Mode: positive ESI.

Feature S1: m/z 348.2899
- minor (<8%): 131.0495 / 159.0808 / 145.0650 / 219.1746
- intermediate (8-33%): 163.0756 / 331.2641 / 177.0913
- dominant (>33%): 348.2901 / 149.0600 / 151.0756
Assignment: Composition C22H38NO2+; not identified further. tR 8.4 min.
Assigned peaks: 131.0495 C9H7O+ | 145.0650 C10H9O+ | 149.0600 C9H9O2+ (C13H29N lost) | 151.0756 C9H11O2+ (C13H27N lost) | 159.0808 C11H11O+ (C11H27NO lost) | 163.0756 C10H11O2+ (C12H27N lost) | 177.0913 C11H13O2+ (C11H25N lost) | 219.1746 C15H23O+ (C7H15NO lost) | 331.2641 C22H35O2+ (NH3 lost) | 348.2901 C22H38NO2+ precursor

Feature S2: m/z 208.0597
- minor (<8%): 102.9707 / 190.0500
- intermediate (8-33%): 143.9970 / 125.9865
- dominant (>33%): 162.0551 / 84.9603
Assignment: C10H10NO4+; most likely C10H9NO4 as [M+H]+. No structure assigned. tR 8.5 min.
Structure candidates for C10H9NO4 [M+H]+, most likely first: 2-(6-hydroxy-2-oxo-1,3-dihydroindol-3-yl)acetic acid, O=C(O)CC1C(=O)Nc2cc(O)ccc21: 9% | 2-(7-hydroxy-2-oxo-1,3-dihydroindol-3-yl)acetic acid, O=C(O)CC1C(=O)Nc2c(O)cccc21: 6% | 2-(5-hydroxy-2-oxo-1,3-dihydroindol-3-yl)acetic acid, O=C(O)CC1C(=O)Nc2ccc(O)cc21 (in silico): 4% | 2-(5,6-dihydroxy-1H-indol-3-yl)acetic acid, O=C(O)Cc1c[nH]c2cc(O)c(O)cc12: 3% | not listed: 78%
Assigned peaks: 162.0551 C9H8NO2+ (CH2O2 lost) | 190.0500 C10H8NO3+ (H2O lost)

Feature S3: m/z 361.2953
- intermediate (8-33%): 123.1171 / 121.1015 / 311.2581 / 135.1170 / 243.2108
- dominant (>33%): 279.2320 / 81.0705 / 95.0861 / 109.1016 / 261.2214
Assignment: C20H41O5+; most likely C20H40O5 as [M+H]+. No structure assigned. tR 8.5 min.
Assigned peaks: 81.0705 C6H9+ | 95.0861 C7H11+ | 109.1016 C8H13+ | 121.1015 C9H13+ | 123.1171 C9H15+ | 135.1170 C10H15+ | 243.2108 C18H27+ (C2H14O5 lost) | 261.2214 C18H29O+ (C2H12O4 lost) | 279.2320 C18H31O2+ (C2H10O3 lost) | 311.2581 C19H35O3+ (CH6O2 lost)

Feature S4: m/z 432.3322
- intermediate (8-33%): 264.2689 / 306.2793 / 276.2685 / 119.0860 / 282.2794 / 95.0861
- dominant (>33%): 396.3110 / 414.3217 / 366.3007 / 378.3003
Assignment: C23H46NO6+; most likely C23H45NO6 as [M+H]+. No structure assigned. tR 8.5 min.
Assigned peaks: 95.0861 C7H11+ | 119.0860 C9H11+ | 264.2689 C18H34N+ (C5H12O6 lost) | 282.2794 C18H36NO+ (C5H10O5 lost) | 306.2793 C20H36NO+ (C3H10O5 lost) | 366.3007 C22H40NO3+ (CH6O3 lost) | 378.3003 C23H40NO3+ (3 H2O lost) | 396.3110 C23H42NO4+ (2 H2O lost) | 414.3217 C23H44NO5+ (H2O lost)

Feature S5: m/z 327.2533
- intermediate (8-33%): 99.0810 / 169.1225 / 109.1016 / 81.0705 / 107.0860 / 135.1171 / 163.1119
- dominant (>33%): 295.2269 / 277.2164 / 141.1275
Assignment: C19H35O4+; most likely C19H34O4 as [M+H]+. No structure assigned. tR 8.5 min.
Structure candidates for C19H34O4 [M+H]+, most likely first: CCCCCC(=O)CCCC(=O)CCCCCCCC(=O)OC (in silico): 9% | methyl 9,12-dioxooctadecanoate, CCCCCCC(=O)CCC(=O)CCCCCCCC(=O)OC: 7% | not listed: 84%
Assigned peaks: 81.0705 C6H9+ | 99.0810 C6H11O+ | 107.0860 C8H11+ | 109.1016 C8H13+ | 135.1171 C10H15+ (C9H20O4 lost) | 141.1275 C9H17O+ (C10H18O3 lost) | 163.1119 C11H15O+ (C8H20O3 lost) | 169.1225 C10H17O2+ (C9H18O2 lost) | 277.2164 C18H29O2+ (CH6O2 lost) | 295.2269 C18H31O3+ (CH4O lost)

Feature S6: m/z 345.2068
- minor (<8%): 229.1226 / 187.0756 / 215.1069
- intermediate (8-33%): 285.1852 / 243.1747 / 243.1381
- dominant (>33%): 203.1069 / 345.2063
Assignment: C21H29O4+; most likely C21H28O4 as [M+H]+. No structure assigned. tR 8.6 min.
Structure candidates for C21H28O4 [M+H]+, most likely first: COC(=O)C1(C)CCCC2(C)c3cc(O)c(C(C)C)cc3C(=O)CC12: 13% | COC(=O)C1(C)CCCC2(C)c3cc(OC)c(C(C)=O)cc3CCC12: 10% | COC(=O)C1(C)CCCC2(C)c3ccc(C(C)C)cc3OC(=O)CC12: 5% | not listed: 72%
Assigned peaks: 187.0756 C12H11O2+ (C9H18O2 lost) | 203.1069 C13H15O2+ (C8H14O2 lost) | 215.1069 C14H15O2+ (C7H14O2 lost) | 229.1226 C15H17O2+ (C6H12O2 lost) | 243.1381 C16H19O2+ (C5H10O2 lost) | 243.1747 C17H23O+ (C4H6O3 lost) | 285.1852 C19H25O2+ (C2H4O2 lost) | 345.2063 C21H29O4+ precursor

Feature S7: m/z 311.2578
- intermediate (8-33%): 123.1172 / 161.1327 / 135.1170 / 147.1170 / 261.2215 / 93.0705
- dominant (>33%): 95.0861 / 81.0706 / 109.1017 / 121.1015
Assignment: Composition C19H35O3+; not identified further. tR 8.6 min.
Assigned peaks: 81.0706 C6H9+ | 93.0705 C7H9+ | 95.0861 C7H11+ | 109.1017 C8H13+ | 121.1015 C9H13+ (C10H22O3 lost) | 123.1172 C9H15+ (C10H20O3 lost) | 135.1170 C10H15+ (C9H20O3 lost) | 147.1170 C11H15+ (C8H20O3 lost) | 161.1327 C12H17+ (C7H18O3 lost) | 261.2215 C18H29O+ (CH6O2 lost)

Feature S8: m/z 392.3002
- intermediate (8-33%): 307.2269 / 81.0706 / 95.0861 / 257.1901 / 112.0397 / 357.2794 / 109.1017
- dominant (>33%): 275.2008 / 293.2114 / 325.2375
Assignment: Composition C20H42NO6+; not identified further. tR 8.6 min.
Assigned peaks: 81.0706 C6H9+ | 95.0861 C7H11+ | 109.1017 C8H13+ | 275.2008 C18H27O2+ (C2H15NO4 lost) | 293.2114 C18H29O3+ (C2H13NO3 lost) | 307.2269 C19H31O3+ (CH11NO3 lost) | 325.2375 C19H33O4+ (CH9NO2 lost)

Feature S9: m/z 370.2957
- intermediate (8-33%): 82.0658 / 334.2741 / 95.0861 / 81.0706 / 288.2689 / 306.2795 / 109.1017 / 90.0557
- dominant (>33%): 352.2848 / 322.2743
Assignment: Ion formula probably C21H40NO4+. tR 8.6 min.
Assigned peaks: 81.0706 C6H9+ | 82.0658 C5H8N+ | 90.0557 C3H8NO2+ | 95.0861 C7H11+ | 109.1017 C8H13+ | 288.2689 C20H34N+ (CH6O4 lost) | 306.2795 C20H36NO+ (CH2O2 + H2O lost) | 322.2743 C20H36NO2+ (CH4O2 lost) | 334.2741 C21H36NO2+ (2 H2O lost) | 352.2848 C21H38NO3+ (H2O lost)

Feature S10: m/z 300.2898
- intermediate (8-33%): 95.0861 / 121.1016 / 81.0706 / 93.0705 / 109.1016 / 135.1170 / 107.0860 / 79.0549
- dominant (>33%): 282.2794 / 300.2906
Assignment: C18H38NO2+; most likely C18H37NO2 as [M+H]+. No structure assigned. tR 8.6 min.
Assigned peaks: 79.0549 C6H7+ | 81.0706 C6H9+ | 93.0705 C7H9+ | 95.0861 C7H11+ | 107.0860 C8H11+ (C10H27NO2 lost) | 109.1016 C8H13+ (C10H25NO2 lost) | 121.1016 C9H13+ (C9H25NO2 lost) | 135.1170 C10H15+ (C8H23NO2 lost) | 282.2794 C18H36NO+ (H2O lost) | 300.2906 C18H38NO2+ precursor

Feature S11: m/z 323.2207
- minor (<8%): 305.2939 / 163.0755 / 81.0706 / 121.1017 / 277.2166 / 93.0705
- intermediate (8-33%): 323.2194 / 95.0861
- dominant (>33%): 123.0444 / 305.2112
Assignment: Composition C19H31O4+; not identified further. tR 8.7 min.
Assigned peaks: 81.0706 C6H9+ | 93.0705 C7H9+ | 95.0861 C7H11+ | 121.1017 C9H13+ | 123.0444 C7H7O2+ | 163.0755 C10H11O2+ (C9H20O2 lost) | 277.2166 C18H29O2+ (CH2O2 lost) | 305.2112 C19H29O3+ (H2O lost) | 323.2194 C19H31O4+ precursor

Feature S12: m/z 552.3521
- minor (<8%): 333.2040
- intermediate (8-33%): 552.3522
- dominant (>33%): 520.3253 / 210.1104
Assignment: C28H51NNaO8+; most likely C28H51NO8 as [M+Na]+. No structure assigned. tR 8.7 min.
Assigned peaks: 210.1104 C9H17NNaO3+ | 333.2040 C18H30NaO4+ | 520.3253 C27H47NNaO7+ (CH4O lost) | 552.3522 C28H51NNaO8+ precursor

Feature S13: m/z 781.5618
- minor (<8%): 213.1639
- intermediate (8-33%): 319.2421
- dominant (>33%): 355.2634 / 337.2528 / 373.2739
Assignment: Composition C48H77O8+; not identified further. Class: Steroids and steroid derivatives. tR 8.7 min.
Assigned peaks: 213.1639 C16H21+ | 319.2421 C24H31+ | 337.2528 C24H33O+ | 355.2634 C24H35O2+ | 373.2739 C24H37O3+

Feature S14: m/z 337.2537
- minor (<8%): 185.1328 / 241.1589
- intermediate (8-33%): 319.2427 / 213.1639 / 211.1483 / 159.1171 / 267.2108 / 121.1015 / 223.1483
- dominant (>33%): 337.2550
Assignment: Composition C24H33O+; not identified further. tR 8.7 min.
Assigned peaks: 121.1015 C9H13+ | 159.1171 C12H15+ (C12H18O lost) | 185.1328 C14H17+ (C10H16O lost) | 211.1483 C16H19+ (C8H14O lost) | 213.1639 C16H21+ (C8H12O lost) | 223.1483 C17H19+ (C7H14O lost) | 241.1589 C17H21O+ (C7H12 lost) | 267.2108 C20H27+ (C4H6O lost) | 319.2427 C24H31+ (H2O lost) | 337.2550 C24H33O+ precursor

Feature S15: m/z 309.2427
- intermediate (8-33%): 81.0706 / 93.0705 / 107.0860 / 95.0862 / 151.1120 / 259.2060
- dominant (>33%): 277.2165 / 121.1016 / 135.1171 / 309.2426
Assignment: Composition C19H33O3+; not identified further. tR 8.8 min.
Assigned peaks: 81.0706 C6H9+ | 93.0705 C7H9+ | 95.0862 C7H11+ | 107.0860 C8H11+ | 121.1016 C9H13+ (C10H20O3 lost) | 135.1171 C10H15+ (C9H18O3 lost) | 151.1120 C10H15O+ (C9H18O2 lost) | 259.2060 C18H27O+ (CH6O2 lost) | 277.2165 C18H29O2+ (CH4O lost) | 309.2426 C19H33O3+ precursor

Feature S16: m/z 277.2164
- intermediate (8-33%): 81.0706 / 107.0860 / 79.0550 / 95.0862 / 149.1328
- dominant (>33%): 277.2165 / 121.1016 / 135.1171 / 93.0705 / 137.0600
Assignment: Composition C18H29O2+; not identified further. Class: Fatty Acyls. tR 8.8 min.
Assigned peaks: 79.0550 C6H7+ (C12H22O2 lost) | 81.0706 C6H9+ (C12H20O2 lost) | 93.0705 C7H9+ (C11H20O2 lost) | 95.0862 C7H11+ (C11H18O2 lost) | 107.0860 C8H11+ (C10H18O2 lost) | 121.1016 C9H13+ (C9H16O2 lost) | 135.1171 C10H15+ (C8H14O2 lost) | 137.0600 C8H9O2+ (C10H20 lost) | 149.1328 C11H17+ (C7H12O2 lost) | 277.2165 C18H29O2+ precursor

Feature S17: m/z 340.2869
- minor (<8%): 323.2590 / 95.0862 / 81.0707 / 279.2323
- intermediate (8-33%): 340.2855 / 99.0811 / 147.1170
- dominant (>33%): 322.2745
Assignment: Composition C20H38NO3+; not identified further. tR 8.8 min.
Assigned peaks: 81.0707 C6H9+ | 95.0862 C7H11+ | 99.0811 C6H11O+ | 147.1170 C11H15+ (C9H23NO3 lost) | 279.2323 C18H31O2+ (C2H7NO lost) | 322.2745 C20H36NO2+ (H2O lost) | 323.2590 C20H35O3+ (NH3 lost) | 340.2855 C20H38NO3+ precursor

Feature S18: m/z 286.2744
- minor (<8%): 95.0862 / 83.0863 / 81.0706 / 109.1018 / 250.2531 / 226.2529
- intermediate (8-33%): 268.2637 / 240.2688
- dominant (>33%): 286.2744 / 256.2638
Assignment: Composition C17H36NO2+; not identified further. tR 8.8 min.
Assigned peaks: 81.0706 C6H9+ | 83.0863 C6H11+ | 95.0862 C7H11+ (C10H25NO2 lost) | 109.1018 C8H13+ (C9H23NO2 lost) | 226.2529 C15H32N+ (C2H4O2 lost) | 240.2688 C16H34N+ (CH2O2 lost) | 250.2531 C17H32N+ (2 H2O lost) | 256.2638 C16H34NO+ (CH2O lost) | 268.2637 C17H34NO+ (H2O lost) | 286.2744 C17H36NO2+ precursor

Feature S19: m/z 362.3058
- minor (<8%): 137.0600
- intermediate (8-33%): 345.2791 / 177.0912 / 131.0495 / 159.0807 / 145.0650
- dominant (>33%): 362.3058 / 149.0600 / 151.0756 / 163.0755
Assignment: Composition C23H40NO2+; not identified further. tR 8.9 min.
Assigned peaks: 131.0495 C9H7O+ | 137.0600 C8H9O2+ | 145.0650 C10H9O+ | 149.0600 C9H9O2+ | 151.0756 C9H11O2+ | 159.0807 C11H11O+ | 163.0755 C10H11O2+ (C13H29N lost) | 177.0912 C11H13O2+ (C12H27N lost) | 345.2791 C23H37O2+ (NH3 lost) | 362.3058 C23H40NO2+ precursor

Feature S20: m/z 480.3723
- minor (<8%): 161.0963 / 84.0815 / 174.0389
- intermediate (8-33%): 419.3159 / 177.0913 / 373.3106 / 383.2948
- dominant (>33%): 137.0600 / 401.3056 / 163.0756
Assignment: No annotation. tR 8.9 min.

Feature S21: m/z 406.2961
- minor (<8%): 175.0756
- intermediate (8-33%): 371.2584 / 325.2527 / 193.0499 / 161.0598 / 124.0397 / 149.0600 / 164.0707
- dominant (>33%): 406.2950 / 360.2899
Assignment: Composition C24H40NO4+; not identified further. tR 8.9 min.
Assigned peaks: 124.0397 C6H6NO2+ | 149.0600 C9H9O2+ | 161.0598 C10H9O2+ | 164.0707 C9H10NO2+ | 175.0756 C11H11O2+ | 193.0499 C10H9O4+ | 325.2527 C23H33O+ (CH7NO3 lost) | 360.2899 C23H38NO2+ (CH2O2 lost) | 371.2584 C24H35O3+ (H2O + NH3 lost) | 406.2950 C24H40NO4+ precursor

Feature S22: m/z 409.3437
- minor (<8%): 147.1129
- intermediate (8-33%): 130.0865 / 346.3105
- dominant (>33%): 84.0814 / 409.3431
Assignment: C24H45N2O3+; most likely C24H44N2O3 as [M+H]+. No structure assigned. tR 8.9 min.
Assigned peaks: 84.0814 C5H10N+ | 130.0865 C6H12NO2+ | 147.1129 C6H15N2O2+ | 346.3105 C23H40NO+ (CH5NO2 lost) | 409.3431 C24H45N2O3+ precursor

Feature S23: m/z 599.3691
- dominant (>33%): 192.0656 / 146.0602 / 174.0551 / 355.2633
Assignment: C34H51N2O7+; most likely C34H47NO7 as [M+NH4]+. No structure assigned. tR 8.9 min.
Structure candidates for C34H47NO7 [M+NH4]+, most likely first: CC(CCC(=O)O)C1CCC2C3C(O)CC4CC(OC(=O)CC5C(=O)Nc6ccccc65)CCC4(C)C3CC(O)C12C (in silico): 15% | not listed: 85%
Assigned peaks: 146.0602 C9H8NO+ | 174.0551 C10H8NO2+ | 192.0656 C10H10NO3+ | 355.2633 C24H35O2+

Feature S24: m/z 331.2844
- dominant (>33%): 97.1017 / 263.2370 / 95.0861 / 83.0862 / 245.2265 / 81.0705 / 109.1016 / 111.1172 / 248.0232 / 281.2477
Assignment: C19H39O4+; most likely C19H38O4 as [M+H]+. No structure assigned. tR 8.9 min.
Structure candidates for C19H38O4 [M+H]+, most likely first: methyl 10,18-dihydroxyoctadecanoate, COC(=O)CCCCCCCCC(O)CCCCCCCCO: 17% | methyl 9,18-dihydroxyoctadecanoate, COC(=O)CCCCCCCC(O)CCCCCCCCCO: 16% | methyl 9,10-dihydroxyoctadecanoate, CCCCCCCCC(O)C(O)CCCCCCCC(=O)OC: 6% | not listed: 61%
Assigned peaks: 81.0705 C6H9+ | 83.0862 C6H11+ | 95.0861 C7H11+ | 97.1017 C7H13+ | 109.1016 C8H13+ | 111.1172 C8H15+ | 245.2265 C18H29+ (CH10O4 lost) | 263.2370 C18H31O+ (CH8O3 lost) | 281.2477 C18H33O2+ (CH6O2 lost)

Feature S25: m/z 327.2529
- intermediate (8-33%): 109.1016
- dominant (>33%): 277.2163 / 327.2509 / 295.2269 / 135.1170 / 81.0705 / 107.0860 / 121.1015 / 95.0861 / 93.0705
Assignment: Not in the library, but it fragments like methyl (2E,6E,10R)-10,11-dihydroxy-3,7,11-trimethyldodeca-2,6-dienoate (COC(=O)C=C(C)CCC=C(C)CCC(O)C(C)(C)O) offset by +42.0470 = +C3H6. Formula C19H34O4, [M+H]+. The scaffold is a hypothesis. tR 8.9 min.
Assigned peaks: 81.0705 C6H9+ | 93.0705 C7H9+ | 95.0861 C7H11+ | 107.0860 C8H11+ | 109.1016 C8H13+ | 121.1015 C9H13+ | 135.1170 C10H15+ (C9H20O4 lost) | 277.2163 C18H29O2+ (CH6O2 lost) | 295.2269 C18H31O3+ (CH4O lost) | 327.2509 C19H35O4+ precursor

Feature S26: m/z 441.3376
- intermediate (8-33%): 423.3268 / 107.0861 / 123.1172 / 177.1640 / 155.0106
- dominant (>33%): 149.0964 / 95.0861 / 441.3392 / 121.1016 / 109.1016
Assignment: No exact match. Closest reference: Obeticholic acid, CCC1C(O)C2C3CCC(C(C)CCC(=O)O)C3(C)CCC2C2(C)CCC(O)CC12 ([M+H-2H2O]+ 385.3101), shifted by +56.0262 (+C3H4O). Ion formula C29H45O3+. The link is tentative. tR 8.9 min.
Assigned peaks: 95.0861 C7H11+ | 107.0861 C8H11+ | 109.1016 C8H13+ | 121.1016 C9H13+ | 123.1172 C9H15+ | 149.0964 C10H13O+ | 177.1640 C13H21+ | 441.3392 C29H45O3+ precursor

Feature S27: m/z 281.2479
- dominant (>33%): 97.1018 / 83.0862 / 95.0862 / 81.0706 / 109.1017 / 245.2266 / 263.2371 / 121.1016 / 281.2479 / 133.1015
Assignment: Composition C18H33O2+; not identified further. Class: Fatty Acyls. tR 9.0 min.
Assigned peaks: 81.0706 C6H9+ | 83.0862 C6H11+ (C12H22O2 lost) | 95.0862 C7H11+ (C11H22O2 lost) | 97.1018 C7H13+ (C11H20O2 lost) | 109.1017 C8H13+ (C10H20O2 lost) | 121.1016 C9H13+ (C9H20O2 lost) | 133.1015 C10H13+ (C8H20O2 lost) | 245.2266 C18H29+ (2 H2O lost) | 263.2371 C18H31O+ (H2O lost) | 281.2479 C18H33O2+ precursor

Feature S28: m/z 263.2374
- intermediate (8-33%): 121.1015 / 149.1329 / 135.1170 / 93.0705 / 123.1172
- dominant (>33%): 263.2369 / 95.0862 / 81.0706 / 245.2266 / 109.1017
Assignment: Composition C18H31O+; not identified further. tR 9.0 min.
Assigned peaks: 81.0706 C6H9+ (C12H22O lost) | 93.0705 C7H9+ (C11H22O lost) | 95.0862 C7H11+ (C11H20O lost) | 109.1017 C8H13+ (C10H18O lost) | 121.1015 C9H13+ (C9H18O lost) | 123.1172 C9H15+ (C9H16O lost) | 135.1170 C10H15+ (C8H16O lost) | 149.1329 C11H17+ (C7H14O lost) | 245.2266 C18H29+ (H2O lost) | 263.2369 C18H31O+ precursor

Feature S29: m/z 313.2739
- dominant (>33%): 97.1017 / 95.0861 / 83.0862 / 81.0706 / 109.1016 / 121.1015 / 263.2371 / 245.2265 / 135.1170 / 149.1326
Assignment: Composition C19H37O3+; not identified further. tR 9.0 min.
Assigned peaks: 81.0706 C6H9+ | 83.0862 C6H11+ | 95.0861 C7H11+ | 97.1017 C7H13+ | 109.1016 C8H13+ | 121.1015 C9H13+ (C10H24O3 lost) | 135.1170 C10H15+ (C9H22O3 lost) | 149.1326 C11H17+ (C8H20O3 lost) | 245.2265 C18H29+ (CH8O3 lost) | 263.2371 C18H31O+ (CH6O2 lost)

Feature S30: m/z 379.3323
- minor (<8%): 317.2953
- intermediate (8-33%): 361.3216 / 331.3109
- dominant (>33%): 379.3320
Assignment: Composition C23H43N2O2+; not identified further. tR 9.0 min.
Assigned peaks: 317.2953 C21H37N2+ (C2H6O2 lost) | 331.3109 C22H39N2+ (CH4O2 lost) | 361.3216 C23H41N2O+ (H2O lost) | 379.3320 C23H43N2O2+ precursor

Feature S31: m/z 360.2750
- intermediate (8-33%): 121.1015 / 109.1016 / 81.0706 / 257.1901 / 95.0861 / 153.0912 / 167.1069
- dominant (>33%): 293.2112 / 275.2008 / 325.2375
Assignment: Composition C19H38NO5+; not identified further. tR 9.0 min.
Assigned peaks: 81.0706 C6H9+ | 95.0861 C7H11+ | 109.1016 C8H13+ | 121.1015 C9H13+ | 153.0912 C9H13O2+ | 167.1069 C10H15O2+ (C9H23NO3 lost) | 257.1901 C18H25O+ (CH13NO4 lost) | 275.2008 C18H27O2+ (CH11NO3 lost) | 293.2112 C18H29O3+ (CH9NO2 lost) | 325.2375 C19H33O4+ (H2O + NH3 lost)

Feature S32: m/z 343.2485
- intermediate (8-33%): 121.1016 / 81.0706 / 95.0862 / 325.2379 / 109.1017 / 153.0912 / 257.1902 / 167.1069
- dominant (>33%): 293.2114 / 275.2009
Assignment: C19H35O5+; most likely C19H34O5 as [M+H]+. No structure assigned. tR 9.0 min.
Structure candidates for C19H34O5 [M+H]+, most likely first: 13-Hydroxy-9-methoxy-10-oxo-11-octadecenoic acid, CCCCCC(O)C=CC(=O)C(CCCCCCCC(=O)O)OC: 9% | not listed: 91%
Assigned peaks: 81.0706 C6H9+ | 95.0862 C7H11+ | 109.1017 C8H13+ | 121.1016 C9H13+ | 153.0912 C9H13O2+ (C10H22O3 lost) | 167.1069 C10H15O2+ (C9H20O3 lost) | 257.1902 C18H25O+ (CH10O4 lost) | 275.2009 C18H27O2+ (CH8O3 lost) | 293.2114 C18H29O3+ (CH6O2 lost) | 325.2379 C19H33O4+ (H2O lost)

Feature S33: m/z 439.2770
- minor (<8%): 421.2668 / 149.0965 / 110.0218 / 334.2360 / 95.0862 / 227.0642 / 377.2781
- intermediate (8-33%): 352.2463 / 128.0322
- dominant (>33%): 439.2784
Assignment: C21H40N2NaO6+; most likely C21H40N2O6 as [M+Na]+. No structure assigned. tR 9.0 min.
Structure candidates for C21H40N2O6 [M+Na]+, most likely first: CCCCCCCCCCCCCC(O)CC(=O)NCC(=O)NC(CO)C(=O)O (in silico): 9% | CC(C)CCCCCCCCCCC(O)CC(=O)NCC(=O)NC(CO)C(=O)O (in silico): 7% | not listed: 84%
Assigned peaks: 95.0862 C7H11+ | 110.0218 C3H5NNaO2+ | 128.0322 C3H7NNaO3+ | 149.0965 C10H13O+ | 227.0642 C7H12N2NaO5+ | 334.2360 C18H33NNaO3+ (C3H7NO3 lost) | 352.2463 C18H35NNaO4+ (C3H5NO2 lost) | 377.2781 C20H38N2NaO3+ (CH2O3 lost) | 421.2668 C21H38N2NaO5+ (H2O lost) | 439.2784 C21H40N2NaO6+ precursor

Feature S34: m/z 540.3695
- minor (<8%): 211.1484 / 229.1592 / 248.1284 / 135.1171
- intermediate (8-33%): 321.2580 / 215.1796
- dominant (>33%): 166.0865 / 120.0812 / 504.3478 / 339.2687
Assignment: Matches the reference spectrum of Phe-DCA. Formula C33H49NO5, ion [M+H]+, structure CC(CCC(=O)NC(Cc1ccccc1)C(=O)O)C1CCC2C3CCC4CC(O)CCC4(C)C3CC(O)C12C. Alternative with the same formula: Phenylalanine conjugated chenodeoxycholic acid (CC(CCC(=O)NC(Cc1ccccc1)C(=O)O)C1CCC2C3C(O)CC4CC(O)CCC4(C)C3CCC12C). tR 9.1 min.
Assigned peaks: 120.0812 C8H10N+ | 135.1171 C10H15+ | 166.0865 C9H12NO2+ | 211.1484 C16H19+ | 215.1796 C16H23+ | 229.1592 C16H21O+ | 248.1284 C14H18NO3+ | 321.2580 C24H33+ | 339.2687 C24H35O+ | 504.3478 C33H46NO3+ (2 H2O lost)

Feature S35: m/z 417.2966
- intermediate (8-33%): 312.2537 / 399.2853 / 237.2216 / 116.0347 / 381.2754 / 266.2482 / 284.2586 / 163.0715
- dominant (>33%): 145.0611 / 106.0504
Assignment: C21H41N2O6+; most likely C21H40N2O6 as [M+H]+. No structure assigned. Class: Carboxylic acids and derivatives. tR 9.1 min.
Structure candidates for C21H40N2O6 [M+H]+, most likely first: CCCCCCCCCCCCCC(O)CC(=O)NCC(=O)NC(CO)C(=O)O (in silico): 15% | CC(C)CCCCCCCCCCC(O)CC(=O)NCC(=O)NC(CO)C(=O)O (in silico): 6% | not listed: 79%
Assigned peaks: 106.0504 C3H8NO3+ | 116.0347 C4H6NO3+ | 145.0611 C5H9N2O3+ | 163.0715 C5H11N2O4+ | 237.2216 C16H29O+ (C5H12N2O5 lost) | 266.2482 C17H32NO+ (C4H9NO5 lost) | 284.2586 C17H34NO2+ (C4H7NO4 lost) | 312.2537 C18H34NO3+ (C3H7NO3 lost) | 381.2754 C21H37N2O4+ (2 H2O lost) | 399.2853 C21H39N2O5+ (H2O lost)

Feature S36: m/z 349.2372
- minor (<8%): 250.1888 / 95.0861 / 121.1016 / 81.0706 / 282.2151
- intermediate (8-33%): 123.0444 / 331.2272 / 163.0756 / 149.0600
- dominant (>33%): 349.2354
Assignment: Unassigned. tR 9.1 min.

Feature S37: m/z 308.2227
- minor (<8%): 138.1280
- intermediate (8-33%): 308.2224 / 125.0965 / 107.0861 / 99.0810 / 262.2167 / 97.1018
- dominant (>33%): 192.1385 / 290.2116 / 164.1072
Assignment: C18H30NO3+; most likely C18H29NO3 as [M+H]+. No structure assigned. tR 9.1 min.
Structure candidates for C18H29NO3 [M+H]+, most likely first: CCCCCc1ccc(C(=O)CCCCCCCC(=O)O)[nH]1 (in silico): 19% | not listed: 81%
Assigned peaks: 97.1018 C7H13+ | 99.0810 C6H11O+ | 107.0861 C8H11+ | 125.0965 C8H13O+ (C10H17NO2 lost) | 138.1280 C9H16N+ (C9H14O3 lost) | 164.1072 C10H14NO+ (C8H16O2 lost) | 192.1385 C12H18NO+ (C6H12O2 lost) | 262.2167 C17H28NO+ (CH2O2 lost) | 290.2116 C18H28NO2+ (H2O lost) | 308.2224 C18H30NO3+ precursor

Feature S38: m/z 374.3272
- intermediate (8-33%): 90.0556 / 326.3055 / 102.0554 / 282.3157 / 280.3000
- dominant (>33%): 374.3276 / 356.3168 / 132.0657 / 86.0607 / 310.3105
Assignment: Ion formula probably C21H44NO4+. tR 9.2 min.
Assigned peaks: 86.0607 C4H8NO+ | 90.0556 C3H8NO2+ | 102.0554 C4H8NO2+ | 132.0657 C5H10NO3+ | 280.3000 C19H38N+ (C2H6O4 lost) | 282.3157 C19H40N+ (C2H4O4 lost) | 310.3105 C20H40NO+ (CH2O2 + H2O lost) | 326.3055 C20H40NO2+ (CH4O2 lost) | 356.3168 C21H42NO3+ (H2O lost) | 374.3276 C21H44NO4+ precursor

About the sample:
Organism: Mus musculus
Mass spectrometer: Q Exactive
Study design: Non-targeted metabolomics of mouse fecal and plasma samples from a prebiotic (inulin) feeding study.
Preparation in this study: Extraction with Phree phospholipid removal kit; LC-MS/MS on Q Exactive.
This injection: extract: Phree phospholipid removal kit; treatment: inulin prebiotic; material: feces
Dataset: Plasma and Fecal Samples
Keywords: metabolomics, plasma
Repository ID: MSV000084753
